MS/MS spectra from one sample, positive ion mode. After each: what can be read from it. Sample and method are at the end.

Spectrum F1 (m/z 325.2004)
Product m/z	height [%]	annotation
325.1987	100	C18H29O5+ (precursor)
99.0441	96	C5H7O2+
289.1794	71	C18H25O3+
121.0649	70	C8H9O+
109.0649	56	C7H9O+
95.0856	54	C7H11+
307.1898	52	C18H27O4+
123.0804	51	C8H11O+
107.0855	49	C8H11+
93.0699	44	C7H9+
Interpretation: Ion formula C18H29O5+; adduct and structure open. (p = 1.00). tR 2.8 min.

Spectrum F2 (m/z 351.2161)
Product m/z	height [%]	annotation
351.2149	100	C20H31O5+ (precursor)
99.0441	16	C5H7O2+
333.2054	10	C20H29O4+
125.0961	9	C8H13O+
93.0699	8	C7H9+
109.0648	8	C7H9O+
95.0856	8	C7H11+
183.1018	8	C10H15O3+
107.0857	7	C8H11+
101.0597	7	C5H9O2+
Interpretation: Ion formula C20H31O5+; adduct and structure open. (p = 1.00). tR 3.0 min.

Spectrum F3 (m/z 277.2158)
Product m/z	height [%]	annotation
277.2157	100	C18H29O2+ (precursor)
93.0700	42	C7H9+
81.0701	31	C6H9+
107.0855	28	C8H11+
135.1168	28	C10H15+
95.0855	26	C7H11+
121.1012	24	C9H13+
133.1012	21	C10H13+
119.0856	21	C9H11+
67.0546	20	C5H7+
Interpretation: Ion formula C18H29O2+; adduct and structure open. (p = 1.00). tR 3.8 min.

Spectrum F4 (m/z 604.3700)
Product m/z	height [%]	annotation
227.1279	100	C12H19O4+
125.0961	63	C8H13O+
189.1122	50	C9H17O4+
425.3423	49	C29H45O2+
213.1122	45	C11H17O4+
97.1012	34	C7H13+
81.0701	32	C6H9+
399.2380	32	C21H35O7+
83.0856	29	C6H11+
109.1013	25	C8H13+
Interpretation: Ion C30H54NO11+, likely [M+NH4]+ of C30H50O11; structure open. Likely class: Glycerolipids. (p = 0.98). tR 3.8 min.

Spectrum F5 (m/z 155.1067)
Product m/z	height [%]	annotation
109.1012	100	C8H13+
67.0546	62	C5H7+
95.0855	13	C7H11+
137.0961	13	C9H13O+
95.0492	12	C6H7O+
81.0337	12	C5H5O+
81.0700	10	C6H9+
110.1045	10
69.0702	7	C5H9+
99.0441	5	C5H7O2+
Interpretation: Ion formula C9H15O2+; adduct and structure open. (p = 1.00). tR 3.2 min.

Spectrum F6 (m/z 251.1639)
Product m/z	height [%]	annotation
251.1633	100	C15H23O3+ (precursor)
169.1225	71	C10H17O2+
93.0700	69	C7H9+
133.1013	63	C10H13+
123.0804	52	C8H11O+
151.1118	43	C10H15O+
233.1539	36	C15H21O2+
85.0649	35	C5H9O+
111.0805	31	C7H11O+
107.0856	29	C8H11+
Interpretation: Ion formula C15H23O3+; adduct and structure open. (p = 1.00). tR 2.9 min.

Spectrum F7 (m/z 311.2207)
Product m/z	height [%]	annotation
293.2104	100	C18H29O3+
71.0859	48	C5H11+
99.0805	42	C6H11O+
275.2000	38	C18H27O2+
95.0856	36	C7H11+
139.1117	36	C9H15O+
109.1012	34	C8H13+
151.1118	33	C10H15O+
125.0961	30	C8H13O+
81.0701	27	C6H9+
Interpretation: Ion formula C18H31O4+; adduct and structure open. (p = 1.00). tR 3.2 min.

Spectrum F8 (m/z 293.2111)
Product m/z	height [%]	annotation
183.1017	100	C10H15O3+
275.2003	73	C18H27O2+
95.0856	64	C7H11+
293.2108	63	C18H29O3+ (precursor)
99.0441	59	C5H7O2+
81.0701	49	C6H9+
165.0911	48	C10H13O2+
149.0963	46	C10H13O+
107.0856	44	C8H11+
123.0804	44	C8H11O+
Interpretation: Ion formula C18H29O3+; adduct and structure open. (p = 1.00). tR 3.0 min.

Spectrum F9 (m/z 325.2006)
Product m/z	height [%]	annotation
99.0441	100	C5H7O2+
325.1987	49	C18H29O5+ (precursor)
71.0494	39	C4H7O+
125.0961	38	C8H13O+
289.1792	35	C18H25O3+
83.0493	34	C5H7O+
165.0910	32	C10H13O2+
123.0805	30	C8H11O+
107.0856	29	C8H11+
95.0855	26	C7H11+
Interpretation: Ion formula C18H29O5+; adduct and structure open. (p = 1.00). tR 3.1 min.

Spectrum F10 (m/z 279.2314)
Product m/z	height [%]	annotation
81.0701	100	C6H9+
57.0704	88	C4H9+
71.0859	76	C5H11+
95.0856	69	C7H11+
141.1274	61	C9H17O+
67.0546	60	C5H7+
279.2311	55	C18H31O2+ (precursor)
121.1012	41	C9H13+
109.1012	34	C8H13+
123.1169	33	C9H15+
Interpretation: Ion formula C18H31O2+; adduct and structure open. (p = 1.00). tR 4.0 min.

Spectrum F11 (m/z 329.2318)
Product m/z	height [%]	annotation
293.2107	100	C18H29O3+
95.0856	80	C7H11+
125.0961	63	C8H13O+
81.0700	49	C6H9+
139.1118	48	C9H15O+
97.1012	46	C7H13+
123.0804	45	C8H11O+
157.1224	44	C9H17O2+
109.1012	44	C8H13+
99.0804	42	C6H11O+
Interpretation: Ion C18H33O5+, likely [M+H]+ of C18H32O5; structure open. (p = 0.91). tR 3.2 min.

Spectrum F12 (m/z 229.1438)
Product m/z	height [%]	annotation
211.1329	100	C12H19O3+
193.1223	94	C12H17O2+
81.0337	60	C5H5O+
83.0857	39	C6H11+
109.1013	37	C8H13+
95.0492	31	C6H7O+
175.1117	26	C12H15O+
67.0546	26	C5H7+
212.0653	20
81.0701	20	C6H9+
Interpretation: Ion formula C12H21O4+; adduct and structure open. (p = 1.00). tR 3.1 min.

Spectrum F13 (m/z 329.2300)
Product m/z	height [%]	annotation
99.0441	100	C5H7O2+
293.2104	76	C18H29O3+
95.0855	49	C7H11+
93.0699	47	C7H9+
109.1012	44	C8H13+
81.0700	44	C6H9+
125.0961	39	C8H13O+
275.2000	36	C18H27O2+
277.2157	30
67.0546	29	C5H7+
Interpretation: Ion C18H33O5+, likely [M+H]+ of C18H32O5; structure open. (p = 0.91). tR 3.5 min.

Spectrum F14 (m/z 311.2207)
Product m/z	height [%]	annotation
275.2000	100	C18H27O2+
293.2103	91	C18H29O3+
109.1012	64	C8H13+
81.0700	54	C6H9+
95.0855	53	C7H11+
121.1011	48	C9H13+
93.0699	47	C7H9+
107.0855	47	C8H11+
125.0960	46	C8H13O+
67.0546	38	C5H7+
Interpretation: Ion formula C18H31O4+; adduct and structure open. (p = 1.00). tR 3.5 min.

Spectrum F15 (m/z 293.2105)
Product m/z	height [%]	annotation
293.2104	100	C18H29O3+ (precursor)
95.0492	61	C6H7O+
163.1118	25	C11H15O+
275.2001	25	C18H27O2+
223.1331	24	C13H19O3+
149.0962	21	C10H13O+
151.1118	21	C10H15O+
81.0701	17	C6H9+
57.0704	13	C4H9+
179.1430	12	C12H19O+
Interpretation: Ion formula C18H29O3+; adduct and structure open. (p = 1.00). tR 3.9 min.

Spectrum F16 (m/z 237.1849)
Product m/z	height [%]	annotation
151.1118	100	C10H15O+
127.1117	76	C8H15O+
71.0495	43	C4H7O+
133.1012	40	C10H13+
145.1011	26
155.1067	26	C9H15O2+
81.0701	26	C6H9+
107.0856	25	C8H11+
109.0648	22	C7H9O+
237.1850	18	C15H25O2+ (precursor)
Interpretation: Ion formula C15H25O2+; adduct and structure open. (p = 1.00). tR 3.4 min.

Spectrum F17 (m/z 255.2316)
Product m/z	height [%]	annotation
57.0704	100	C4H9+
83.0857	95	C6H11+
69.0702	93	C5H9+
71.0858	80	C5H11+
219.2110	74	C16H27+
97.1012	71	C7H13+
135.1168	70	C10H15+
81.0701	70	C6H9+
95.0856	59	C7H11+
149.1326	58
Interpretation: Ion formula C16H31O2+; adduct and structure open. (p = 1.00). tR 4.0 min.

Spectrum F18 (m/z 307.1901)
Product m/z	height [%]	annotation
289.1795	100	C18H25O3+
205.1224	69	C13H17O2+
163.0754	59	C10H11O2+
307.1879	54	C18H27O4+ (precursor)
107.0856	26	C8H11+
191.1064	24	C12H15O2+
67.0546	22	C5H7+
109.1012	22	C8H13+
290.1832	20
125.0962	19	C8H13O+
Interpretation: Ion formula C18H27O4+; adduct and structure open. (p = 1.00). tR 3.4 min.

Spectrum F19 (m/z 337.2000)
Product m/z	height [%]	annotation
337.1980	100	C19H29O5+ (precursor)
167.0703	22	C9H11O3+
99.0441	12	C5H7O2+
95.0855	10	C7H11+
123.0806	10	C8H11O+
109.0648	8	C7H9O+
319.1889	8	C19H27O4+
81.0701	8	C6H9+
125.0962	8	C8H13O+
107.0855	8	C8H11+
Interpretation: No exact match. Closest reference: FA 18:3;O2 ([M+H-H2O]+ 293.2111), shifted by +43.9898 (+CO2). Ion formula C19H29O5+. Treat the relationship as a lead only. tR 3.1 min.

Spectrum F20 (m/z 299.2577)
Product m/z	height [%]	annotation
95.0857	100	C7H11+
81.0701	85	C6H9+
69.0703	77	C5H9+
217.1955	73
83.0858	67	C6H11+
109.1012	61	C8H13+
97.1013	60	C7H13+
57.0704	56	C4H9+
235.2061	51	C16H27O+
121.1012	50	C9H13+
Interpretation: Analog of FA 18:1; mass difference +15.9949, +O. So [M+H]+ of C18H34O3. Most simply an extra oxygen (hydroxylated or oxidized form), position undetermined. The formula is firmer than the structure. tR 4.1 min.

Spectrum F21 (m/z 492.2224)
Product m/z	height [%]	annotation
149.0599	100	C9H9O2+
59.0497	36	C3H7O+
193.0861	20	C11H13O3+
117.0911	17	C6H13O2+
105.0336	14	C7H5O+
150.0633	9
163.0756	4
149.0242	3
194.0893	2
193.0498	2
Interpretation: Ion C25H34NO9+, likely [M+NH4]+ of C25H30O9; structure open. (p = 0.98). tR 3.6 min.

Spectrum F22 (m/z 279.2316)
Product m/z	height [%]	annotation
81.0701	100	C6H9+
95.0856	98	C7H11+
67.0547	71	C5H7+
109.1013	41	C8H13+
279.2316	35	C18H31O2+ (precursor)
123.1169	25	C9H15+
93.0700	18	C7H9+
137.1326	18	C10H17+
107.0857	16	C8H11+
121.1013	14	C9H13+
Interpretation: Ion formula C18H31O2+; adduct and structure open. Likely class: Fatty Acyls. (p = 1.00). tR 4.2 min.

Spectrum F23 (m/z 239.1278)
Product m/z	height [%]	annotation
105.0335	100	C7H5O+
163.0754	90	C10H11O2+
164.0788	11
106.0368	8
59.0496	4
95.0492	2
91.0543	1
Interpretation: Ion C13H19O4+, likely [M+H]+ of C13H18O4; structure open. Likely class: Benzene and substituted derivatives. (p = 0.97). tR 2.9 min.

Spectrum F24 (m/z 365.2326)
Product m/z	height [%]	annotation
151.0966	100	C6H15O4+
365.2312	99	C21H33O5+ (precursor)
89.0598	89
69.0703	65	C5H9+
133.0859	51
95.0855	47	C7H11+
97.1013	44	C7H13+
57.0704	40	C4H9+
111.1169	39	C8H15+
99.0805	38	C6H11O+
Interpretation: Ion formula C21H33O5+; adduct and structure open. (p = 0.98). tR 3.5 min.

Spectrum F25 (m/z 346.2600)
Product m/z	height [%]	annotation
293.2106	100	C18H29O3+
265.2158	47	C17H29O2+
311.2209	42	C18H31O4+
95.0855	33	C7H11+
125.0961	31	C8H13O+
81.0701	29	C6H9+
109.1012	27	C8H13+
275.2002	27	C18H27O2+
67.0546	22	C5H7+
294.2139	20
Interpretation: Ion C18H36NO5+, likely [M+NH4]+ of C18H32O5; structure open. Likely class: Fatty Acyls. (p = 0.96). tR 3.5 min.

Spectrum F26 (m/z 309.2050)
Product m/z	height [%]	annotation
309.2036	100	C18H29O4+ (precursor)
291.1943	90	C18H27O3+
205.1224	79	C13H17O2+
99.0441	76	C5H7O2+
127.1118	71	C8H15O+
123.0805	70	C8H11O+
223.1331	56	C13H19O3+
109.1012	55	C8H13+
125.0962	41	C8H13O+
107.0856	40	C8H11+
Interpretation: Ion formula C18H29O4+; adduct and structure open. (p = 0.99). tR 3.0 min.

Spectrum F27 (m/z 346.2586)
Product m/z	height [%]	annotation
155.1068	100	C9H15O2+
293.2109	90	C18H29O3+
127.1118	87	C8H15O+
95.0856	62	C7H11+
109.1012	58	C8H13+
81.0701	54	C6H9+
83.0857	51	C6H11+
311.2212	40	C18H31O4+
251.2001	39	C16H27O2+
93.0699	38	C7H9+
Interpretation: Ion C18H36NO5+, likely [M+NH4]+ of C18H32O5; structure open. (p = 0.98). tR 3.6 min.

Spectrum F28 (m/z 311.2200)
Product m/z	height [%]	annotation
293.2108	100	C18H29O3+
127.1118	99	C8H15O+
155.1067	73	C9H15O2+
95.0856	63	C7H11+
275.2001	54	C18H27O2+
81.0700	52	C6H9+
99.0441	49	C5H7O2+
109.1013	40	C8H13+
57.0704	39	C4H9+
93.0700	36	C7H9+
Interpretation: Ion formula C18H31O4+; adduct and structure open. (p = 1.00). tR 3.6 min.

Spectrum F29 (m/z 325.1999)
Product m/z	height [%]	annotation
289.1797	100	C18H25O3+
151.0757	73	C9H11O2+
307.1902	72	C18H27O4+
179.1068	70	C11H15O2+
109.1014	60	C8H13+
95.0857	60	C7H11+
99.0805	53	C6H11O+
81.0701	53	C6H9+
165.0913	53	C10H13O2+
99.0442	51	C5H7O2+
Interpretation: Ion formula probably C18H29O5+. (p = 0.89). tR 3.6 min.

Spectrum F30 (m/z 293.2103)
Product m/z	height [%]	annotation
275.2001	100	C18H27O2+
149.0961	59	C10H13O+
107.0855	41	C8H11+
293.2105	40	C18H29O3+ (precursor)
107.0491	40	C7H7O+
95.0492	37	C6H7O+
93.0699	33	C7H9+
55.0547	29	C4H7+
79.0544	27	C6H7+
133.1011	27	C10H13+
Interpretation: Ion formula C18H29O3+; adduct and structure open. (p = 1.00). tR 3.5 min.

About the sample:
Organism: Homo sapiens
MS platform: Q Exactive
Study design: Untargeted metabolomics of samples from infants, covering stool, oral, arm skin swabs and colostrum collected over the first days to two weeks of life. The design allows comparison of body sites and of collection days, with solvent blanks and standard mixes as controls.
Time: day 6
Extract: ethanol-water (9:1)
Method: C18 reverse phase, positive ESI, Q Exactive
Material: oral cavity swab
MassIVE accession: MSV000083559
